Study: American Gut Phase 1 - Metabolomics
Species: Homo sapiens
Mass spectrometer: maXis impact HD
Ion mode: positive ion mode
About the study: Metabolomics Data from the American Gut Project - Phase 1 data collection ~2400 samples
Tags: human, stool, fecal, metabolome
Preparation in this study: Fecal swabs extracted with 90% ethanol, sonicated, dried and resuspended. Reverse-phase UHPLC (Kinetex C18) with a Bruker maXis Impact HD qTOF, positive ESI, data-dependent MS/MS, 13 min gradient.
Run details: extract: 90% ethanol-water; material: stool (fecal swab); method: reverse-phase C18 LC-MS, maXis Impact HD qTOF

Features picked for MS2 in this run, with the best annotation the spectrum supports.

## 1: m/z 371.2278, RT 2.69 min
    87.0448   4.1 = C4H7O2+
    89.0596   100.0 = C4H9O2+
    90.0630   5.8
    131.0711   4.1
    133.0857   99.4 = C6H13O3+
    134.0882   6.1
    177.1134   46.4
    178.1162   3.0
    221.1392   10.4 = C10H21O5+
    239.1470   3.2
    265.1664   3.8
    283.1753   6.9 = C12H27O7+
    327.2026   7.9 = C14H31O8+
    371.2293   90.3 = precursor
Best structure, with high confidence: Octaethylene glycol, OCCOCCOCCOCCOCCOCCOCCOCCO (C16H34O9, [M+H]+). Estimated probability 0.90.
Ranked candidates for C16H34O9 [M+H]+: Octaethylene glycol, OCCOCCOCCOCCOCCOCCOCCOCCO: 0.90 | other: 0.10

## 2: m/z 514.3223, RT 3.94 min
    89.0618   17.5
    133.0879   25.1
    144.0744   9.9
    177.1133   19.9
    188.1049   14.0
    199.1219   10.6
    215.1283   100.0 = C11H19O4+
    216.1317   18.6
    303.1781   20.7
    347.2050   16.3
    479.2858   35.3 = C23H43O10+
    497.2965   27.1 = C23H45O11+
    498.2932   13.3
    514.3163   20.7 = precursor
Composition C23H48NO11+; not identified further. Estimated probability 0.95.

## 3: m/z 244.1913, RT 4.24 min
    81.0713   9.9
    83.0856   11.9 = C6H11+
    95.0833   8.1
    112.0849   5.2
    114.1249   8.0
    140.1192   5.4
    148.0774   5.2
    151.1551   4.7
    180.1746   7.6 = C12H22N+
    181.1587   10.9 = C12H21O+
    198.1846   8.3 = C12H24NO+
    208.1777   9.2
    226.1793   100.0 = C13H24NO2+
    227.1844   10.6
C13H26NO3+; most likely C13H25NO3 as [M+H]+. No structure assigned. Estimated probability 0.99.
Ranked candidates for C13H25NO3 [M+H]+: N-Undecanoylglycine, CCCCCCCCCCC(=O)NCC(=O)O: 0.41 | other: 0.59

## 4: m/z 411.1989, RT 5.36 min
    79.0538   1.5 = C6H7+
    95.0858   1.7 = C7H11+
    121.1028   1.7
    149.1324   14.4 = C11H17+
    289.1727   3.2
    291.1589   4.0 = C17H23O4+
    292.1602   2.3
    349.1554   2.1
    349.1991   1.4 = C18H30NaO5+
    351.1809   7.8 = C19H27O6+
    352.1780   1.6
    371.1560   1.3
    409.2176   6.2
    411.1992   100.0 = precursor
C19H32NaO8+; most likely C19H32O8 as [M+Na]+. No structure assigned. Likely class: Carboxylic acids and derivatives. Estimated probability 0.91.

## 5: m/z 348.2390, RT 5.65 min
    81.0692   30.0 = C6H9+
    95.0854   100.0 = C7H11+
    99.0806   10.4 = C6H11O+
    109.1004   19.9 = C8H13+
    135.1171   17.8 = C10H15+
    149.1329   9.1 = C11H17+
    151.1493   55.2
    167.1050   9.8
    169.1597   11.1
    199.1700   86.2 = C12H23O2+
    211.1700   86.5 = C13H23O2+
    212.1682   10.1
    271.1935   41.7
    272.1985   23.9
C17H34NO6+; most likely C17H30O6 as [M+NH4]+. No structure assigned. Estimated probability 0.96.
Ranked candidates for C17H30O6 [M+NH4]+: CCCCCCCCC(OC(C)=O)C(COC(C)=O)OC(C)=O (in silico): 0.15 | 2,2-bis(acetyloxymethyl)nonyl acetate, CCCCCCCC(COC(C)=O)(COC(C)=O)COC(C)=O: 0.09 | (3,7-diacetyloxy-2,8-dimethylnonan-5-yl) acetate, CC(=O)OC(CC(OC(C)=O)C(C)C)CC(OC(C)=O)C(C)C: 0.05 | other: 0.71

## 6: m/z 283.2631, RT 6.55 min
    81.0692   20.9 = C6H9+
    83.0847   23.6 = C6H11+
    85.1013   33.2 = C6H13+
    95.0858   27.7 = C7H11+
    97.1022   23.6
    121.1020   26.0
    139.1123   43.1 = C9H15O+
    149.1328   25.4 = C11H17+
    153.1273   52.2 = C10H17O+
    181.1592   40.9 = C12H21O+
    209.1904   33.3 = C14H25O+
    247.2401   88.5 = C18H31+
    265.2521   100.0 = C18H33O+
    283.2593   21.8 = precursor
Composition C18H35O2+; not identified further. Estimated probability 1.00.

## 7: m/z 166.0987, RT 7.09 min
    80.0497   5.9 = C5H6N+
    83.0617   5.9
    122.0937   4.1
    123.0952   7.1
    124.0876   87.1 = C6H10N3+
    125.0723   14.9
    150.0665   9.3 = C7H8N3O+
    166.0968   100.0 = precursor
C8H12N3O+; most likely C8H11N3O as [M+H]+. No structure assigned. Estimated probability 0.96.
Ranked candidates for C8H11N3O [M+H]+: N-(2,5-dimethylpyrimidin-4-yl)acetamide, CC(=O)Nc1nc(C)ncc1C (in silico): 0.05 | N-(4,6-dimethylpyrimidin-2-yl)acetamide, CC(=O)Nc1nc(C)cc(C)n1: 0.04 | CC(=O)Nc1cnc(C)nc1C (in silico): 0.03 | other: 0.88

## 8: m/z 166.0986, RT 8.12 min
    82.0652   4.0 = C5H8N+
    83.0607   3.2
    93.0714   3.6
    106.0625   4.8
    124.0583   4.2
    124.0869   90.9 = C6H10N3+
    125.0699   10.7 = C6H9N2O+
    125.0874   5.6
    138.0673   4.4
    142.9722   7.1
    166.0969   100.0 = precursor
C8H12N3O+; most likely C8H11N3O as [M+H]+. No structure assigned. Likely class: Organonitrogen compounds. Estimated probability 0.97.
Ranked candidates for C8H11N3O [M+H]+: N-(4,6-dimethylpyrimidin-2-yl)acetamide, CC(=O)Nc1nc(C)cc(C)n1: 0.05 | N-(2,5-dimethylpyrimidin-4-yl)acetamide, CC(=O)Nc1nc(C)ncc1C (in silico): 0.05 | other: 0.90

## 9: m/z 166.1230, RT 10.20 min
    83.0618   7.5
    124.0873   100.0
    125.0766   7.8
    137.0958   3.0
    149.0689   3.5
Composition C10H16NO+; not identified further. Estimated probability 0.97.
